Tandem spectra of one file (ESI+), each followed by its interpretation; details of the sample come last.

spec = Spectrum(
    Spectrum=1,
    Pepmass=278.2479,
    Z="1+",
    msms={55.0545: (10, "C4H7+"), 65.0386: (6, "C5H5+"), 67.0543: (100, "C5H7+"), 69.0699: (14, "C5H9+"), 79.0543: (35, "C6H7+"), 81.0700: (88, "C6H9+"), 83.0855: (7, "C6H11+"), 91.0543: (16, "C7H7+"), 93.0700: (28, "C7H9+"), 95.0492: (6, "C6H7O+"), 95.0856: (59, "C7H11+"), 105.0700: (9, "C8H9+"), 107.0856: (16, "C8H11+"), 109.1013: (25, "C8H13+"), 119.0857: (6, "C9H11+"), 121.1012: (12, "C9H13+"), 123.1169: (12, "C9H15+"), 131.0857: (6, "C10H11+"), 133.1013: (4, "C10H13+"), 135.1169: (9, "C10H15+"), 137.1326: (5, "C10H17+"), 145.1012: (5, "C11H13+"), 149.1326: (7, "C11H17+"), 159.1171: 5, 163.1484: (5, "C12H19+"), 173.1326: 5, 243.2109: (8, "C18H27+"), 261.2216: (18, "C18H29O+")}
)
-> The ion is C18H32NO+. Class: Fatty Acyls. (p = 0.98). Eluted at 10.2 min. CE 60.

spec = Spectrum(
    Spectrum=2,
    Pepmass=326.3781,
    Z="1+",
    msms={57.0701: (12, "C4H9+"), 58.0653: (14, "C3H8N+"), 71.0855: (3, "C5H11+"), 85.1012: (2, "C6H13+"), 184.2057: (2, "C12H26N+"), 186.2218: (17, "C12H28N+"), 326.3787: (100, "precursor")}
)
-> The ion is C22H48N+. (p = 1.00). Eluted at 9.7 min. CE 60.

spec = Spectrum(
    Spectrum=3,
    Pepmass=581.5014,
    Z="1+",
    msms={104.1068: 4, 210.1165: 3, 263.0389: 3, 302.1459: 4, 302.2459: (100, "C18H33NNaO+"), 302.2805: 4}
)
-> The ion is C36H66N2NaO2+. (p = 0.93). Eluted at 10.5 min. CE 60.

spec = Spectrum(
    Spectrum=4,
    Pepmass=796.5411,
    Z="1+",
    msms={57.0701: (80, "C4H9+"), 73.0648: (5, "C4H9O+"), 87.0441: (30, "C4H7O2+"), 89.0597: (100, "C4H9O2+"), 90.0464: 5, 91.0542: (32, "C7H7+"), 93.0700: (8, "C7H9+"), 95.0492: (10, "C6H7O+"), 103.0543: (8, "C8H7+"), 105.0448: 8, 105.0700: (6, "C8H9+"), 107.0495: (7, "C7H7O+"), 107.0857: 4, 117.0701: (13, "C9H9+"), 118.0778: (20, "C9H10+•"), 119.0860: (9, "C9H11+"), 121.0649: (24, "C8H9O+"), 131.0704: (5, "C6H11O3+"), 133.0860: (45, "C6H13O3+"), 135.0801: (9, "C9H11O+"), 147.0806: (11, "C10H11O+"), 149.0965: (5, "C10H13O+"), 150.0678: 5, 163.1122: (6, "C11H15O+"), 165.0912: (8, "C10H13O2+"), 177.1122: (7, "C8H17O4+"), 233.1900: (29, "C16H25O+"), 277.2167: (28, "C18H29O2+")}
)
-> Likely formula C40H74O14 ([M+NH4]+, ion C40H78NO14+). Class: Benzene and substituted derivatives. (p = 0.94). Eluted at 10.0 min. CE 60.
Chance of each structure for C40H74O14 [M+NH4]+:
- Triton X-100.13, CC(C)(C)CC(C)(C)c1ccc(OCCOCCOCCOCCOCCOCCOCCOCCOCCOCCOCCOCCOCCO)cc1 (0.48)
- CCCCCCCCc1ccc(OCCOCCOCCOCCOCCOCCOCCOCCOCCOCCOCCOCCOCCO)cc1 (0.15)
- something else (0.37)

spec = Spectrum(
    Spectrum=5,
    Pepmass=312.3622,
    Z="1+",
    msms={57.0701: (8, "C4H9+"), 58.0653: (4, "C3H8N+"), 60.0809: (38, "C3H10N+"), 71.0855: (3, "C5H11+"), 312.3629: (100, "precursor")}
)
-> The ion is C21H46N+. (p = 1.00). Eluted at 10.1 min. CE 60.

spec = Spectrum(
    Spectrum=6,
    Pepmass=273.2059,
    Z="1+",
    msms={55.0545: (26, "C4H7+"), 57.0700: (7, "C4H9+"), 67.0543: (28, "C5H7+"), 69.0335: 4, 69.0699: (89, "C5H9+"), 73.0649: (5, "C4H9O+"), 79.0543: (40, "C6H7+"), 81.0699: (44, "C6H9+"), 83.0492: (17, "C5H7O+"), 91.0543: (12, "C7H7+"), 93.0700: (55, "C7H9+"), 95.0492: (5, "C6H7O+"), 95.0856: (29, "C7H11+"), 97.0649: (23, "C6H9O+"), 97.1013: (25, "C7H13+"), 105.0700: (5, "C8H9+"), 107.0857: (11, "C8H11+"), 111.1169: (13, "C8H15+"), 121.1013: (77, "C9H13+"), 131.0856: (12, "C10H11+"), 139.1118: (100, "C9H15O+"), 149.0963: (16, "C10H13O+"), 157.1224: (5, "C9H17O2+"), 167.1067: 5, 171.1381: (5, "C10H19O2+"), 185.1175: (4, "C10H17O3+"), 203.1279: (30, "C10H19O4+"), 217.1436: (21, "C11H21O4+")}
)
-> Likely formula C15H28O4 ([M+H]+, ion C15H29O4+). (p = 0.99). Eluted at 9.8 min. CE 60.
Chance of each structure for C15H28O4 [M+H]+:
- 10-O-butyl 1-O-methyl decanedioate, CCCCOC(=O)CCCCCCCCC(=O)OC (0.48)
- something else (0.52)

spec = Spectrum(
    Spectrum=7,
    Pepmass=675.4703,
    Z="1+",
    msms={75.0483: 3, 75.0531: 3, 81.0188: 2, 95.0342: (1, "C2H7O4+"), 123.0662: 1, 136.0734: 1, 150.0892: 1, 164.1053: 1, 168.8661: 2, 203.0520: 1, 222.1349: (1, "C10H16N5O+"), 266.1075: 1, 313.2014: 5, 326.2095: 10, 337.1432: (1, "C21H21O4+"), 340.2242: 3, 354.2384: (1, "C18H32N3O4+"), 355.2469: (3, "C13H32FN6O4+"), 368.2563: 5, 407.6640: 1, 412.2715: 1, 440.5058: 1, 453.3095: 1, 454.3168: 2, 480.8201: 1, 619.4171: 1, 657.4598: (2, "C35H58FN8O3+"), 675.4719: (100, "precursor")}
)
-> C35H60FN8O4+ fits the precursor and fragments; [M+H]+ of C35H59FN8O4. Structure not assigned. Eluted at 10.1 min. CE 60.

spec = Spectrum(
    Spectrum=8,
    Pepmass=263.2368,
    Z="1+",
    msms={55.0544: (8, "C4H7+"), 57.0701: (6, "C4H9+"), 65.0386: (6, "C5H5+"), 67.0543: (100, "C5H7+"), 69.0699: (11, "C5H9+"), 79.0543: (31, "C6H7+"), 81.0700: (91, "C6H9+"), 83.0856: (7, "C6H11+"), 91.0543: (19, "C7H7+"), 93.0700: (19, "C7H9+"), 95.0493: (5, "C6H7O+"), 95.0856: (64, "C7H11+"), 105.0449: 4, 105.0699: (11, "C8H9+"), 107.0856: (9, "C8H11+"), 109.1013: (27, "C8H13+"), 119.0857: (7, "C9H11+"), 121.1014: (7, "C9H13+"), 123.1169: (11, "C9H15+"), 133.1012: (8, "C10H13+"), 135.1168: (4, "C10H15+"), 137.1327: (5, "C10H17+"), 147.1169: (6, "C11H15+"), 149.1326: (4, "C11H17+"), 151.1480: 4, 161.1324: (4, "C12H17+"), 245.2268: (12, "C18H29+"), 263.2373: (21, "precursor")}
)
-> The ion is C18H31O+. Class: Fatty Acyls. (p = 1.00). Eluted at 10.5 min. CE 60.

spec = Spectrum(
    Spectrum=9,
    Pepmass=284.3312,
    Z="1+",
    msms={57.0701: (8, "C4H9+"), 58.0653: (5, "C3H8N+"), 60.0809: (42, "C3H10N+"), 71.0856: (3, "C5H11+"), 85.1013: 1, 284.3317: (100, "precursor")}
)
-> Likely formula C19H42N ([M]+, ion C19H42N+). (p = 1.00). Eluted at 9.8 min. CE 60.
Chance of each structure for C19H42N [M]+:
- cetrimonium, CCCCCCCCCCCCCCCC[N+](C)(C)C (0.18)
- something else (0.82)

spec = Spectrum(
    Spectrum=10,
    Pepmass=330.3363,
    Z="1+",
    msms={57.0699: (8, "C4H9+"), 58.0652: 2, 67.0542: (3, "C5H7+"), 70.0651: 16, 71.0854: (2, "C5H11+"), 81.0699: (2, "C6H9+"), 88.0758: 10, 102.0917: 4, 106.0863: 5, 115.0384: 2, 302.2875: 2, 302.8673: 2, 312.3281: 5, 330.3373: (100, "precursor")}
)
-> The ion is C20H44NO2+. (p = 1.00). Eluted at 9.8 min. CE 60.

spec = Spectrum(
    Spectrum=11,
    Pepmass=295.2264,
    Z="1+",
    msms={55.0544: (41, "C4H7+"), 56.9649: 14, 67.0543: (100, "C5H7+"), 69.0699: (31, "C5H9+"), 71.0856: (52, "C5H11+"), 79.0543: (91, "C6H7+"), 81.0337: (20, "C5H5O+"), 81.0699: (81, "C6H9+"), 83.0492: (23, "C5H7O+"), 83.0854: (16, "C6H11+"), 84.9598: 38, 90.9767: 75, 91.0543: (76, "C7H7+"), 93.0700: (83, "C7H9+"), 95.0492: (48, "C6H7O+"), 95.0856: (52, "C7H11+"), 97.0650: (15, "C6H9O+"), 99.0804: (51, "C6H11O+"), 105.0449: 22, 105.0699: (32, "C8H9+"), 107.0856: (37, "C8H11+"), 109.1012: (23, "C8H13+"), 119.0853: (23, "C9H11+"), 121.1014: (30, "C9H13+"), 133.1014: (14, "C10H13+"), 135.1169: (39, "C10H15+"), 151.1116: (23, "C10H15O+"), 179.1432: (70, "C12H19O+")}
)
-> Likely formula C18H30O3 ([M+H]+, ion C18H31O3+). (p = 0.72). Eluted at 9.8 min. CE 60.

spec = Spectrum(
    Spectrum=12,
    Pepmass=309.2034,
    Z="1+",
    msms={55.0543: (1, "C4H7+"), 67.0543: (1, "C5H7+"), 69.0700: (7, "C5H9+"), 81.0697: (1, "C6H9+"), 89.9655: 1, 95.0854: (1, "C7H11+"), 111.0417: (5, "C4H8NaO2+"), 111.1169: (4, "C8H15+"), 153.8302: 1, 185.8957: 1, 221.1518: (8, "C12H22NaO2+"), 309.2041: (100, "precursor")}
)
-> Likely formula C16H30O4 ([M+Na]+, ion C16H30NaO4+). (p = 0.91). Eluted at 9.8 min. CE 60.

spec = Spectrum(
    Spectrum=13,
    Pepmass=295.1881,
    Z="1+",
    msms={55.0545: (21, "C4H7+"), 67.0542: (52, "C5H7+"), 69.0698: (16, "C5H9+"), 71.0855: (33, "C5H11+"), 79.0543: (48, "C6H7+"), 81.0335: (8, "C5H5O+"), 81.0700: (39, "C6H9+"), 83.0491: (9, "C5H7O+"), 83.0855: (6, "C6H11+"), 84.9597: 14, 90.9768: 16, 91.0542: (36, "C7H7+"), 93.0700: (38, "C7H9+"), 95.0492: (18, "C6H7O+"), 95.0857: (25, "C7H11+"), 97.0651: (12, "C6H9O+"), 99.0805: (25, "C6H11O+"), 105.0450: 11, 105.0701: (12, "C8H9+"), 107.0857: (15, "C8H11+"), 119.0859: (9, "C9H11+"), 121.1017: (16, "C9H13+"), 133.1007: (9, "C10H13+"), 135.1170: (14, "C10H15+"), 151.1120: (9, "C10H15O+"), 179.1431: (41, "C12H19O+"), 277.2170: 9, 295.1887: (100, "precursor")}
)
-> Likely formula C15H28O4 ([M+Na]+, ion C15H28NaO4+). This ion alone may not settle the call. (p = 0.91). Eluted at 9.8 min. CE 60.

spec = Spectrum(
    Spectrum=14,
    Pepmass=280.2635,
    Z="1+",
    msms={55.0544: (36, "C4H7+"), 57.0700: (16, "C4H9+"), 67.0543: (94, "C5H7+"), 69.0699: (79, "C5H9+"), 71.0856: (9, "C5H11+"), 79.0543: (35, "C6H7+"), 81.0699: (100, "C6H9+"), 83.0855: (44, "C6H11+"), 86.0601: (7, "C4H8NO+"), 91.0543: (26, "C7H7+"), 93.0699: (25, "C7H9+"), 95.0856: (77, "C7H11+"), 97.0648: (11, "C6H9O+"), 97.1012: (23, "C7H13+"), 100.0757: (10, "C5H10NO+"), 105.0700: (16, "C8H9+"), 107.0856: (14, "C8H11+"), 109.1013: (36, "C8H13+"), 114.0914: (8, "C6H12NO+"), 119.0856: (15, "C9H11+"), 121.1013: (11, "C9H13+"), 123.1169: (14, "C9H15+"), 133.1012: (12, "C10H13+"), 135.1168: (8, "C10H15+"), 147.1169: (10, "C11H15+"), 161.1326: 8, 245.2266: (17, "C18H29+"), 263.2372: (20, "C18H31O+")}
)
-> The ion is C18H34NO+. Class: Fatty Acyls. (p = 1.00). Eluted at 10.5 min. CE 60.

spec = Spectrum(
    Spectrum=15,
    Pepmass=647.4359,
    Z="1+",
    msms={57.0701: (76, "C4H9+"), 87.0441: (21, "C4H7O2+"), 89.0598: (100, "C4H9O2+"), 91.0543: (27, "C7H7+"), 93.0700: (10, "C7H9+"), 95.0492: (12, "C6H7O+"), 103.0543: (9, "C8H7+"), 105.0449: 8, 105.0698: (5, "C8H9+"), 107.0493: 3, 107.0855: 4, 117.0699: (10, "C9H9+"), 118.0777: (18, "C9H10+•"), 119.0493: (5, "C8H7O+"), 119.0856: (9, "C9H11+"), 121.0649: (35, "C8H9O+"), 133.0860: (37, "C6H13O3+"), 135.0803: (5, "C9H11O+"), 147.0805: (14, "C10H11O+"), 149.0961: (5, "C10H13O+"), 165.0912: (9, "C10H13O2+"), 177.1120: 3, 233.1903: (27, "C16H25O+"), 277.2167: (20, "C18H29O2+")}
)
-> Likely formula C34H62O11 ([M+H]+, ion C34H63O11+). (p = 0.90). Eluted at 10.0 min. CE 60.
Chance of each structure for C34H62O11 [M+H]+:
- Oxtoxynol-10, CC(C)(C)CC(C)(C)c1ccc(OCCOCCOCCOCCOCCOCCOCCOCCOCCOCCO)cc1 (0.46)
- something else (0.54)

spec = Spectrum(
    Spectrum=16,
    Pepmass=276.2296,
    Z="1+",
    msms={57.0698: (1, "C4H9+"), 104.9778: 1, 162.1260: (1, "C9H17NNa+"), 171.0138: 1, 276.2303: (100, "precursor")}
)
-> The ion is C16H31NNaO+. This ion alone may not settle the call. (p = 0.98). Eluted at 10.3 min. CE 60.

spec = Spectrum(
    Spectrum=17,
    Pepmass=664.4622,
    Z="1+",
    msms={57.0701: (72, "C4H9+"), 87.0441: (19, "C4H7O2+"), 89.0598: (100, "C4H9O2+"), 91.0543: (25, "C7H7+"), 93.0699: (10, "C7H9+"), 95.0492: (11, "C6H7O+"), 103.0543: (9, "C8H7+"), 105.0448: 7, 105.0699: (6, "C8H9+"), 107.0492: 4, 107.0855: 3, 117.0700: (9, "C9H9+"), 118.0778: (20, "C9H10+•"), 119.0494: (5, "C8H7O+"), 119.0856: (8, "C9H11+"), 121.0649: (33, "C8H9O+"), 131.0705: 4, 133.0860: (44, "C6H13O3+"), 135.0804: 4, 147.0806: (13, "C10H11O+"), 149.0963: (5, "C10H13O+"), 165.0912: (12, "C10H13O2+"), 177.1126: (8, "C8H17O4+"), 233.1902: (28, "C16H25O+"), 277.2166: (30, "C18H29O2+")}
)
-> Likely formula C34H62O11 ([M+NH4]+, ion C34H66NO11+). (p = 0.96). Eluted at 10.0 min. CE 60.
Chance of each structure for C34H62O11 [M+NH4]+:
- Oxtoxynol-10, CC(C)(C)CC(C)(C)c1ccc(OCCOCCOCCOCCOCCOCCOCCOCCOCCOCCO)cc1 (0.48)
- CCCCCCCCc1ccc(OCCOCCOCCOCCOCCOCCOCCOCCOCCOCCO)cc1 (0.10)
- something else (0.42)

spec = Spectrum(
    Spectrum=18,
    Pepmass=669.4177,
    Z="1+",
    msms={68.0233: 1, 83.0104: (2, "C2H4NaO2+"), 98.0338: 1, 111.0417: (2, "C4H8NaO2+"), 112.0495: 1, 127.0367: (1, "C4H8NaO3+"), 142.0601: 1, 155.0679: (2, "C6H12NaO3+"), 171.0629: (2, "C6H12NaO4+"), 199.0941: (1, "C8H16NaO4+"), 215.0894: (1, "C8H16NaO5+"), 243.1206: (1, "C10H20NaO5+"), 259.1154: (1, "C10H20NaO6+"), 287.1455: 1, 331.1736: (1, "C14H28NaO7+"), 669.4194: (100, "precursor")}
)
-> Likely formula C34H62O11 ([M+Na]+, ion C34H62NaO11+). (p = 0.99). Eluted at 10.0 min. CE 60.
Chance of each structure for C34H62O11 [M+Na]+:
- Oxtoxynol-10, CC(C)(C)CC(C)(C)c1ccc(OCCOCCOCCOCCOCCOCCOCCOCCOCCOCCO)cc1 (0.49)
- CC(C)(C)CC(C)(C)c1ccccc1OCCOCCOCCOCCOCCOCCOCCOCCOCCOCCO (0.05)
- CCOC(COCCOCCOCCOCCOCCOCCOCCOCCO)Oc1ccc(C(C)(C)CC(C)(C)C)cc1 (0.04)
- CC(C)(C)c1ccc(OCCOCCOCCOCCOCCOCCOCCOCCOCCOCCO)c(C(C)(C)C)c1 (0.04)
- something else (0.38)

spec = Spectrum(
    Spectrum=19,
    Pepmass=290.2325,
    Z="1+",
    msms={55.0545: (33, "C4H7+"), 57.0700: (7, "C4H9+"), 59.0492: 4, 67.0542: (20, "C5H7+"), 69.0699: (84, "C5H9+"), 73.0647: (5, "C4H9O+"), 79.0543: (38, "C6H7+"), 81.0700: (40, "C6H9+"), 83.0491: (14, "C5H7O+"), 91.0541: (9, "C7H7+"), 93.0700: (48, "C7H9+"), 95.0493: 3, 95.0856: (31, "C7H11+"), 97.0649: (23, "C6H9O+"), 97.1012: (27, "C7H13+"), 107.0857: (11, "C8H11+"), 111.1169: (13, "C8H15+"), 121.1013: (76, "C9H13+"), 131.0856: (10, "C10H11+"), 139.1119: (100, "C9H15O+"), 149.0961: (19, "C10H13O+"), 157.1226: (9, "C9H17O2+"), 167.1074: 10, 171.1383: (7, "C10H19O2+"), 185.1183: 7, 203.1280: (58, "C10H19O4+"), 217.1437: (64, "C11H21O4+"), 259.1908: (12, "C14H27O4+")}
)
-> The ion is C15H32NO4+. (p = 0.98). Eluted at 9.8 min. CE 60.

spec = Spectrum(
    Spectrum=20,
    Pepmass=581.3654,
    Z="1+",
    msms={68.0233: 1, 83.0103: (3, "C2H4NaO2+"), 98.0339: 1, 111.0417: (2, "C4H8NaO2+"), 112.0495: 1, 127.0367: (1, "C4H8NaO3+"), 142.0601: 1, 155.0679: (2, "C6H12NaO3+"), 171.0629: (2, "C6H12NaO4+"), 199.0945: (1, "C8H16NaO4+"), 243.1206: (1, "C10H20NaO5+"), 509.2718: (1, "C25H42NaO9+"), 581.3672: (100, "precursor")}
)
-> Likely formula C30H54O9 ([M+Na]+, ion C30H54NaO9+). (p = 0.95). Eluted at 9.9 min. CE 60.
Chance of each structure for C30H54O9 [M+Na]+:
- Anapoe-X-114, CC(C)(C)CC(C)(C)c1ccc(OCCOCCOCCOCCOCCOCCOCCOCCO)cc1 (0.49)
- CCCCCCCCc1ccc(OCCOCCOCCOCCOCCOCCOCCOCCO)cc1 (0.18)
- something else (0.33)

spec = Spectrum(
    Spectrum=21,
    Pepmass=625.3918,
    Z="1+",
    msms={68.0233: 1, 83.0104: (2, "C2H4NaO2+"), 98.0338: 1, 111.0417: (3, "C4H8NaO2+"), 112.0496: 1, 127.0366: (2, "C4H8NaO3+"), 142.0601: 1, 155.0680: (1, "C6H12NaO3+"), 156.0759: 1, 171.0630: (1, "C6H12NaO4+"), 199.0942: (2, "C8H16NaO4+"), 215.0889: (1, "C8H16NaO5+"), 243.1201: (1, "C10H20NaO5+"), 271.1513: (1, "C12H24NaO5+"), 287.1471: (1, "C12H24NaO6+"), 375.1997: (1, "C16H32NaO8+"), 625.3932: (100, "precursor")}
)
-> Likely formula C32H58O10 ([M+Na]+, ion C32H58NaO10+). Class: Benzene and substituted derivatives. (p = 0.96). Eluted at 10.0 min. CE 60.
Chance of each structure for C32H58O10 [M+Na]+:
- Igepal CA, CC(C)(C)CC(C)(C)c1ccc(OCCOCCOCCOCCOCCOCCOCCOCCOCCO)cc1 (0.48)
- CCCCCCCCc1ccccc1OCCOCCOCCOCCOCCOCCOCCOCCOCCO (0.04)
- something else (0.48)

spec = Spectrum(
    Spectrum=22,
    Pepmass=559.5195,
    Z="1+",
    msms={55.0545: (48, "C4H7+"), 57.0701: (19, "C4H9+"), 67.0543: (78, "C5H7+"), 69.0699: (63, "C5H9+"), 71.0856: (9, "C5H11+"), 79.0543: (32, "C6H7+"), 81.0700: (100, "C6H9+"), 83.0856: (36, "C6H11+"), 91.0542: (25, "C7H7+"), 93.0700: (23, "C7H9+"), 95.0856: (78, "C7H11+"), 97.0651: (9, "C6H9O+"), 97.1012: (17, "C7H13+"), 100.0757: (8, "C5H10NO+"), 105.0699: (18, "C8H9+"), 107.0856: (16, "C8H11+"), 109.1013: (38, "C8H13+"), 111.0807: (9, "C7H11O+"), 119.0855: (12, "C9H11+"), 121.1012: (14, "C9H13+"), 123.1170: (13, "C9H15+"), 133.1011: (15, "C10H13+"), 137.1327: (9, "C10H17+"), 147.1168: (10, "C11H15+"), 149.1325: (8, "C11H17+"), 161.1325: (10, "C12H17+"), 245.2266: (21, "C18H29+"), 263.2375: (21, "C18H31O+")}
)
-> The ion is C36H67N2O2+. (p = 0.95). Eluted at 10.5 min. CE 60.

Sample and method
Organism: Cormus domestica
Mass spectrometer: Thermo Q Exactive Orbitrap
Time: T2 (ripening stage 2)
Material: fruit
Method: positive mode, data-dependent top5 MS2
Extract: ethanol:water 4:1
Sample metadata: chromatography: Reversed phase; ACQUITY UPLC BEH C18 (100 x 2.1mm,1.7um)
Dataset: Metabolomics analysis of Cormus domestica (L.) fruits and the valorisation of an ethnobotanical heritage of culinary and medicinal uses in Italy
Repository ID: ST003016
